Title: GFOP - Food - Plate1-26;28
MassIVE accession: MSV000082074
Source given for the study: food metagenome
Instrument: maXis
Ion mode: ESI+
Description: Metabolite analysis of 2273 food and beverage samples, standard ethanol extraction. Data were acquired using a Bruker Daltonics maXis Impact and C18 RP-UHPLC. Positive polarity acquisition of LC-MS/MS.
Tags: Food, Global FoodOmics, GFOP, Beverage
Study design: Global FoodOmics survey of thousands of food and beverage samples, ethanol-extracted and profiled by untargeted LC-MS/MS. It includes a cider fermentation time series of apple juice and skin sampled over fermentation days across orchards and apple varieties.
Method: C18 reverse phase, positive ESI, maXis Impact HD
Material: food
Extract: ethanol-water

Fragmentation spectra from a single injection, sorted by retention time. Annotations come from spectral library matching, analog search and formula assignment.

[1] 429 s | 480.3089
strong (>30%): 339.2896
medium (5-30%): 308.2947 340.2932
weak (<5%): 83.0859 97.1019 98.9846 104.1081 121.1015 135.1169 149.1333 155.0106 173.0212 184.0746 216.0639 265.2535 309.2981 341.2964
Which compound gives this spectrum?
Lipid: LPE 18:1 (C23H46NO7P, [M+H]+).
Peak assignments: m/z 308.2947 C20H38NO+; m/z 339.2896 C21H39O3+

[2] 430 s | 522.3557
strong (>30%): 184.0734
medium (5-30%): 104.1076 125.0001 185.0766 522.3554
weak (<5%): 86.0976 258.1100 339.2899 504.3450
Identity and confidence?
Fragments are those of a lysophosphatidylcholine. Mass fits LPC 18:1, C26H52NO7P, as [M+H]+.
Peak assignments: m/z 104.1076 C5H14NO+; m/z 125.0001 C2H6O4P+; m/z 184.0734 C5H15NO4P+; m/z 339.2899 C21H39O3+; m/z 504.3450 C26H51NO6P+ (loss of H2O); m/z 522.3554 C26H53NO7P+ (precursor)

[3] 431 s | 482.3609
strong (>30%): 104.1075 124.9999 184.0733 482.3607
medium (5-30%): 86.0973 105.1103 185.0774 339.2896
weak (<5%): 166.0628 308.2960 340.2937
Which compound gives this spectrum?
Lipid LPC O-16:0 (C24H52NO6P, [M+H]+), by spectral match. Belongs to ether lysophosphatidylcholine.
Peak assignments: m/z 86.0973 C5H12N+; m/z 104.1075 C5H14NO+; m/z 124.9999 C2H6O4P+; m/z 166.0628 C5H13NO3P+; m/z 184.0733 C5H15NO4P+; m/z 482.3607 C24H53NO6P+ (precursor)

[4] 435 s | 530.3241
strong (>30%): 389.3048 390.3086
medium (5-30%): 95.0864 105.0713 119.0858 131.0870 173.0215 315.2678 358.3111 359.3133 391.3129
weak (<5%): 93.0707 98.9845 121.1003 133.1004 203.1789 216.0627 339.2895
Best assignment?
[M+H]+ of LPE 22:4, C27H48NO7P (rule-based lipid annotation).
Peak assignments: m/z 93.0707 C7H9+; m/z 95.0864 C7H11+; m/z 98.9845 H4O4P+; m/z 119.0858 C9H11+; m/z 133.1004 C10H13+; m/z 173.0215 C3H10O6P+; m/z 203.1789 C15H23+; m/z 216.0627 C5H15NO6P+; m/z 315.2678 C22H35O+; m/z 339.2895 C21H39O3+; m/z 358.3111 C24H40NO+; m/z 389.3048 C25H41O3+

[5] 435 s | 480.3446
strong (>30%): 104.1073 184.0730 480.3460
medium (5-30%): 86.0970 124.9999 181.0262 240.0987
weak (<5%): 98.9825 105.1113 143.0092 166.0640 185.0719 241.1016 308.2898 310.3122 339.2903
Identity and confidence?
C24H51NO6P+; most likely C24H50NO6P as [M+H]+. No structure assigned. Likely class: Glycerophospholipids.
Peak assignments: m/z 86.0970 C5H12N+; m/z 104.1073 C5H14NO+; m/z 124.9999 C2H6O4P+; m/z 166.0640 C5H13NO3P+; m/z 181.0262 C5H10O5P+; m/z 184.0730 C5H15NO4P+; m/z 339.2903 C21H39O3+; m/z 480.3460 C24H51NO6P+ (precursor)

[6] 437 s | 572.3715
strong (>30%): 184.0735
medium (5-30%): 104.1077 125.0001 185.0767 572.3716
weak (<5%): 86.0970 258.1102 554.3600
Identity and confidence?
[M+H]+ of LPC 22:4, C30H54NO7P (rule-based lipid annotation). The chain is known only by its carbons and double bonds.
Peak assignments: m/z 104.1077 C5H14NO+; m/z 125.0001 C2H6O4P+; m/z 184.0735 C5H15NO4P+; m/z 554.3600 C30H53NO6P+ (loss of H2O); m/z 572.3716 C30H55NO7P+ (precursor)

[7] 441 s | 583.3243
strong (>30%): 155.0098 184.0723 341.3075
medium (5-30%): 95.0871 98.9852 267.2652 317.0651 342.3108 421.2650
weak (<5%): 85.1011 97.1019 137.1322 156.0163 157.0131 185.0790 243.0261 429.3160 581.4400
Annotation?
Unassigned.

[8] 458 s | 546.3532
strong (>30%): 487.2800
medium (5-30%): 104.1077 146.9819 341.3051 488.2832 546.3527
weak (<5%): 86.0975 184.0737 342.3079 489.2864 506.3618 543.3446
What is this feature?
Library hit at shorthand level: LPC 18:0 | C26H54NO7P | [M+Na]+. The spectrum gives chain length, not branching or attachment site. Compound class: lysophosphatidylcholine.
Peak assignments: m/z 86.0975 C5H12N+; m/z 104.1077 C5H14NO+; m/z 146.9819 C2H5NaO4P+; m/z 341.3051 C21H41O3+; m/z 487.2800 C23H45NaO7P+ (loss of C3H9N)

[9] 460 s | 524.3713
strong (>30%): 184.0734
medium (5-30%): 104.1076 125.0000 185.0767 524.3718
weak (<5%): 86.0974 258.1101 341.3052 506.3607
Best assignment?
Level 3: LPC 18:0 | C26H54NO7P | [M+H]+.
Peak assignments: m/z 104.1076 C5H14NO+; m/z 125.0000 C2H6O4P+; m/z 184.0734 C5H15NO4P+; m/z 341.3052 C21H41O3+; m/z 506.3607 C26H53NO6P+ (loss of H2O); m/z 524.3718 C26H55NO7P+ (precursor)

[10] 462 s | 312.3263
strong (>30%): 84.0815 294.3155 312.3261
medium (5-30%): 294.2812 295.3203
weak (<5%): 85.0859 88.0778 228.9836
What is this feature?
C20H42NO+; most likely C20H41NO as [M+H]+. No structure assigned.
Peak assignments: m/z 84.0815 C5H10N+; m/z 294.3155 C20H40N+ (loss of H2O); m/z 312.3261 C20H42NO+ (precursor)

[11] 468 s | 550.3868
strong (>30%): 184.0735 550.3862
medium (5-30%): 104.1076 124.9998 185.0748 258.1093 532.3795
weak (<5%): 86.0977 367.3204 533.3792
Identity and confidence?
Fragments are those of a lysophosphatidylcholine. Mass fits LPC 20:1, C28H56NO7P, as [M+H]+.
Peak assignments: m/z 104.1076 C5H14NO+; m/z 124.9998 C2H6O4P+; m/z 184.0735 C5H15NO4P+; m/z 550.3862 C28H57NO7P+ (precursor)

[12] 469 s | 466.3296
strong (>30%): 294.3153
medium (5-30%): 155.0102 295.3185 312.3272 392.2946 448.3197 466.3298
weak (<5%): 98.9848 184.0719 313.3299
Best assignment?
C23H49NO6P+; most likely C23H48NO6P as [M+H]+. No structure assigned. Likely class: Glycerophospholipids.
Peak assignments: m/z 155.0102 C3H8O5P+; m/z 294.3153 C20H40N+; m/z 312.3272 C20H42NO+; m/z 392.2946 C20H43NO4P+ (loss of C3H6O2); m/z 448.3197 C23H47NO5P+ (loss of H2O); m/z 466.3298 C23H49NO6P+ (precursor)
Candidates for C23H48NO6P [M+H]+, with the chance of each: CCCCCCCCC=CCCCCCCCCNCCOP(=O)(O)OCC(O)CO (in silico) (9%); other (91%)
